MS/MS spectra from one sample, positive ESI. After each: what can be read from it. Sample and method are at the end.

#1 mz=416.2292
- 416.227 52% C20H34NO8+ (precursor)
- 268.014 7%
- 256.948 7%
- 216.123 40% C10H18NO4+
- 202.107 100% C9H16NO4+
- 199.883 6%
- 159.065 10% C7H11O4+
- 147.066 9% C6H11O4+
- 145.049 14% C6H9O4+
- 133.086 15% C6H13O3+
- 123.117 27% C9H15+
- 122.853 6%
- 115.038 6% C5H7O3+
- 103.039 26% C4H7O3+
- 102.091 6% C5H12NO+
- 89.060 32% C4H9O2+
- 83.950 6%
Assignment: Likely formula C20H33NO8 ([M+H]+, ion C20H34NO8+). Confidence 0.91. RT 2.6 min.

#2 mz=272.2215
- 266.911 4%
- 248.898 4%
- 210.921 3%
- 208.955 4%
- 123.117 8% C9H15+
- 90.055 100% C3H8NO2+
- 84.960 6%
- 58.066 19%
Assignment: C15H29NO3, [M+H]+: CCCCCCCCCCCC(=O)NC(C)C(=O)O or an isomer (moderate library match). Alternative with the same formula: N-Dodecanoyl-N-methylglycine. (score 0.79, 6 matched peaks). RT 2.2 min.

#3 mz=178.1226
- 178.123 100% C11H16NO+ (precursor)
- 155.975 2%
- 120.052 2%
- 119.049 45% C8H7O+
- 118.086 3%
- 91.054 12% C7H7+
- 59.073 1%
- 58.066 20% C3H8N+
Assignment: Ion formula C11H16NO+; adduct and structure open. Likely class: Benzene and substituted derivatives. Confidence 1.00. RT 1.4 min.
Chance of each structure for C11H16NO [M]+: (3-formylphenyl)methyl-trimethylazanium, C[N+](C)(C)Cc1cccc(C=O)c1 0.18; (2-formylphenyl)methyl-trimethylazanium, C[N+](C)(C)Cc1ccccc1C=O 0.18; trimethyl(phenacyl)azanium, C[N+](C)(C)CC(=O)c1ccccc1 0.16; (4-formylphenyl)methyl-trimethylazanium, C[N+](C)(C)Cc1ccc(C=O)cc1 0.04; none of these 0.44

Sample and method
Acquired on: Q Exactive
This injection: method: C18 RP UHPLC positive, Q Exactive; run type: blank
Data set: Neurogerm Core buffer-stored samples.
Keywords: GNPS, Metabolomics, Stool, Feces, Buffered, Optimization
Repository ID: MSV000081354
